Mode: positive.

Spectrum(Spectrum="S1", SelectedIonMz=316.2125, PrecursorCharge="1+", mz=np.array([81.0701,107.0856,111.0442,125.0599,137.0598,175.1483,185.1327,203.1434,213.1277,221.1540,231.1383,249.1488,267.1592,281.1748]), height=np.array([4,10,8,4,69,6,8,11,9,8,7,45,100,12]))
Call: Ion C16H30NO5+, likely [M+NH4]+ of C16H26O5; structure open. Estimated probability 0.99. Retention time: 9.2 min.
Structure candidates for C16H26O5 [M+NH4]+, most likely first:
10% 9-(2-methoxy-3,4-dimethyl-5-oxofuran-2-yl)nonanoic acid, COC1(CCCCCCCCC(=O)O)OC(=O)C(C)=C1C (in silico)
90% none of these
Assigned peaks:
107.0856 C8H11+
111.0442 C6H7O2+
137.0598 C8H9O2+
175.1483 C13H19+
185.1327 C14H17+
203.1434 C14H19O+
213.1277 C15H17O+
221.1540 C14H21O2+ loss of C2H9NO3
231.1383 C15H19O2+ loss of CH11NO3
249.1488 C15H21O3+ loss of CH9NO2
267.1592 C15H23O4+ loss of CH7NO
281.1748 C16H25O4+ loss of H2O + NH3

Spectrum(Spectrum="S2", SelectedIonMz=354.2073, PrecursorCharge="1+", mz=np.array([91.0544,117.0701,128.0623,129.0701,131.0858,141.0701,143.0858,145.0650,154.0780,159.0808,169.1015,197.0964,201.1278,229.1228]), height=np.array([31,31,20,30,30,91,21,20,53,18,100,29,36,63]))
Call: Tentative composition C22H28NO3+. Estimated probability 0.59. Retention time: 9.3 min.
Assigned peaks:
91.0544 C7H7+
117.0701 C9H9+
128.0623 C10H8+•
129.0701 C10H9+
131.0858 C10H11+
141.0701 C11H9+
143.0858 C11H11+
145.0650 C10H9O+
154.0780 C12H10+•
159.0808 C11H11O+
169.1015 C13H13+
197.0964 C14H13O+
201.1278 C14H17O+
229.1228 C15H17O2+

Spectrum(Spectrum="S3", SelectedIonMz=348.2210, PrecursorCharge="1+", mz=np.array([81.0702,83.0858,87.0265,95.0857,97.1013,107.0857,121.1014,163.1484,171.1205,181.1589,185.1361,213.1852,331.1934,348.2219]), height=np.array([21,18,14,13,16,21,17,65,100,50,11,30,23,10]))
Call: Ion formula C17H34NO4S+; adduct and structure open. Estimated probability 0.93. Retention time: 9.3 min.
Assigned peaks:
81.0702 C6H9+
83.0858 C6H11+
87.0265 C4H7S+
95.0857 C7H11+
97.1013 C7H13+
107.0857 C8H11+
121.1014 C9H13+
163.1484 C12H19+
171.1205 C10H19S+
181.1589 C12H21O+
185.1361 C11H21S+
213.1852 C13H25O2+
331.1934 C17H31O4S+ loss of NH3
348.2219 C17H34NO4S+ (precursor)

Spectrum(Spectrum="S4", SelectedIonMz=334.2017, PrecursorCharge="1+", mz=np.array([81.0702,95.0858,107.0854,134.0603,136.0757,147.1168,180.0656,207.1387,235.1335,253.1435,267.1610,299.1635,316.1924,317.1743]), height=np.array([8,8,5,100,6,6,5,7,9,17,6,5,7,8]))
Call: Ion formula C19H28NO4+; adduct and structure open. Estimated probability 1.00. Retention time: 9.3 min.
Assigned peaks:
81.0702 C6H9+
95.0858 C7H11+
107.0854 C8H11+
134.0603 C8H8NO+
136.0757 C8H10NO+
147.1168 C11H15+
180.0656 C9H10NO3+
207.1387 C13H19O2+
235.1335 C14H19O3+ loss of C5H9NO
253.1435 C14H21O4+ loss of C5H7N
317.1743 C19H25O4+ loss of NH3

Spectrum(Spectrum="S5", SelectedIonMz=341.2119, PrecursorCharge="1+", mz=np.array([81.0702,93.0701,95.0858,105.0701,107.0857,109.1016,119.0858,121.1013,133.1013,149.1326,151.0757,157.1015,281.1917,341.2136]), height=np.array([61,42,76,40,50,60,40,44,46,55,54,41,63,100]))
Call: Ion formula C22H29O3+; adduct and structure open. Estimated probability 0.98. Retention time: 9.3 min.
Assigned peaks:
81.0702 C6H9+
93.0701 C7H9+
95.0858 C7H11+
105.0701 C8H9+
107.0857 C8H11+
109.1016 C8H13+
119.0858 C9H11+
121.1013 C9H13+
133.1013 C10H13+
149.1326 C11H17+
151.0757 C9H11O2+
157.1015 C12H13+
341.2136 C22H29O3+ (precursor)

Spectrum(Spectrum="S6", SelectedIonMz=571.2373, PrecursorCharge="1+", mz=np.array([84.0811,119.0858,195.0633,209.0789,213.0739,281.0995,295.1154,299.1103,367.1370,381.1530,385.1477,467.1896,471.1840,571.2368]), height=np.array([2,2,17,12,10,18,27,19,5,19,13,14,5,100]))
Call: Ion C25H40NaO13+, likely [M+Na]+ of C25H40O13; structure open. Likely class: Carboxylic acids and derivatives. Estimated probability 0.98. Retention time: 9.3 min.
Structure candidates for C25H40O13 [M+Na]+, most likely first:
18% COC(=O)CC(C)OC(=O)CC(C)OC(=O)CC(C)OC(=O)CC(C)OC(=O)CC(C)OC(=O)CC(C)O (in silico)
4% CCC(O)C(=O)OC(CC)C(=O)OC(CC)C(=O)OC(CC)C(=O)OC(CC)C(=O)OC(CC)C(=O)OC
78% none of these
Assigned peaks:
119.0858 C9H11+
195.0633 C8H12NaO4+
209.0789 C9H14NaO4+
213.0739 C8H14NaO5+
281.0995 C12H18NaO6+
295.1154 C13H20NaO6+
299.1103 C12H20NaO7+
367.1370 C16H24NaO8+
381.1530 C17H26NaO8+
385.1477 C16H26NaO9+
467.1896 C21H32NaO10+
471.1840 C20H32NaO11+
571.2368 C25H40NaO13+ (precursor)

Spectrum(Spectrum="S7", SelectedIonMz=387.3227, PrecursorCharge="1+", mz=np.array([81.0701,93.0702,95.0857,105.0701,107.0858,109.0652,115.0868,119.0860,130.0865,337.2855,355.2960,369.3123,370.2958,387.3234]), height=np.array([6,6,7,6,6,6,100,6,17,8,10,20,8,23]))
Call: Ion C21H43N2O4+, likely [M+H]+ of C21H42N2O4; structure open. Estimated probability 0.96. Retention time: 9.3 min.
Assigned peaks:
81.0701 C6H9+
93.0702 C7H9+
95.0857 C7H11+
105.0701 C8H9+
107.0858 C8H11+
109.0652 C7H9O+
115.0868 C5H11N2O+
119.0860 C9H11+
130.0865 C6H12NO2+
337.2855 C20H37N2O2+ loss of CH6O2
355.2960 C20H39N2O3+ loss of CH4O
369.3123 C21H41N2O3+ loss of H2O
370.2958 C21H40NO4+ loss of NH3
387.3234 C21H43N2O4+ (precursor)

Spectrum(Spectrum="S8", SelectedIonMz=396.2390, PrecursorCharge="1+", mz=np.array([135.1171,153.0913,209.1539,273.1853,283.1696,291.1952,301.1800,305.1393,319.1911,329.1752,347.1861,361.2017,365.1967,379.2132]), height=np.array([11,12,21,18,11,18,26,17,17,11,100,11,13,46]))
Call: Ion C21H34NO6+, likely [M+NH4]+ of C21H30O6; structure open. Estimated probability 0.99. Retention time: 9.3 min.
Assigned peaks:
135.1171 C10H15+
153.0913 C9H13O2+
209.1539 C13H21O2+
273.1853 C18H25O2+
283.1696 C19H23O2+
291.1952 C18H27O3+
301.1800 C19H25O3+ loss of C2H9NO3
319.1911 C19H27O4+ loss of C2H7NO2
329.1752 C20H25O4+ loss of CH9NO2
347.1861 C20H27O5+ loss of CH7NO
361.2017 C21H29O5+ loss of H2O + NH3
365.1967 C20H29O6+ loss of CH5N

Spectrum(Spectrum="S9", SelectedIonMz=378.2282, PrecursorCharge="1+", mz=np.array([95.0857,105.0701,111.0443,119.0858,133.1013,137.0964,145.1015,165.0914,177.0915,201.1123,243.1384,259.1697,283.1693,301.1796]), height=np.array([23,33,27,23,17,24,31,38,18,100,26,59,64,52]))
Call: Ion formula C21H32NO5+; adduct and structure open. Estimated probability 0.98. Retention time: 9.4 min.
Assigned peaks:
95.0857 C7H11+
105.0701 C8H9+
111.0443 C6H7O2+
119.0858 C9H11+
133.1013 C10H13+
137.0964 C9H13O+
145.1015 C11H13+
165.0914 C10H13O2+
177.0915 C11H13O2+
201.1123 C10H17O4+
243.1384 C16H19O2+
259.1697 C17H23O2+
283.1693 C19H23O2+ loss of C2H9NO3
301.1796 C19H25O3+ loss of C2H7NO2

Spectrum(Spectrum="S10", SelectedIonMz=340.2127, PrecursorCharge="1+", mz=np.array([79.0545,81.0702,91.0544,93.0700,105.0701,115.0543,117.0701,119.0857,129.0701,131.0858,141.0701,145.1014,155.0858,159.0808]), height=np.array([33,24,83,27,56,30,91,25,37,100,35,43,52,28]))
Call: Ion C18H30NO5+, likely [M+NH4]+ of C18H26O5; structure open. Estimated probability 0.92. Retention time: 9.4 min.
Assigned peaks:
79.0545 C6H7+
81.0702 C6H9+
91.0544 C7H7+
93.0700 C7H9+
105.0701 C8H9+
115.0543 C9H7+
117.0701 C9H9+
119.0857 C9H11+
129.0701 C10H9+
131.0858 C10H11+
141.0701 C11H9+
145.1014 C11H13+
155.0858 C12H11+
159.0808 C11H11O+

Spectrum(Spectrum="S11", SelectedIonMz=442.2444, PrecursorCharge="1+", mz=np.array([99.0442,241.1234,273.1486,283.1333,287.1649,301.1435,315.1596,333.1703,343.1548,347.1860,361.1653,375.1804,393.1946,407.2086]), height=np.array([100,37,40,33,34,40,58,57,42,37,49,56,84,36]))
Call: Ion formula C22H36NO8+; adduct and structure open. Estimated probability 0.99. Retention time: 9.4 min.
Assigned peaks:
99.0442 C5H7O2+
241.1234 C16H17O2+
315.1596 C19H23O4+
333.1703 C19H25O5+
343.1548 C20H23O5+ loss of C2H13NO3
347.1860 C20H27O5+ loss of C2H9NO3
361.1653 C20H25O6+ loss of C2H11NO2
375.1804 C21H27O6+ loss of CH9NO2

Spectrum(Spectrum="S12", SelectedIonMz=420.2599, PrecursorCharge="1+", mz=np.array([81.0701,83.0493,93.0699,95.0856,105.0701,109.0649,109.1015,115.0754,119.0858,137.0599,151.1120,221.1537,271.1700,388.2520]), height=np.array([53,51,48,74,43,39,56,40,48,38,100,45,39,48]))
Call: Ion formula C20H38NO8+; adduct and structure open. Estimated probability 0.99. Retention time: 9.5 min.
Assigned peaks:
81.0701 C6H9+
83.0493 C5H7O+
93.0699 C7H9+
95.0856 C7H11+
105.0701 C8H9+
109.0649 C7H9O+
109.1015 C8H13+
115.0754 C6H11O2+
119.0858 C9H11+
137.0599 C8H9O2+
151.1120 C10H15O+
221.1537 C14H21O2+
271.1700 C18H23O2+

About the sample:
Source given for the study: environmental samples
Acquired on: Q Exactive
Study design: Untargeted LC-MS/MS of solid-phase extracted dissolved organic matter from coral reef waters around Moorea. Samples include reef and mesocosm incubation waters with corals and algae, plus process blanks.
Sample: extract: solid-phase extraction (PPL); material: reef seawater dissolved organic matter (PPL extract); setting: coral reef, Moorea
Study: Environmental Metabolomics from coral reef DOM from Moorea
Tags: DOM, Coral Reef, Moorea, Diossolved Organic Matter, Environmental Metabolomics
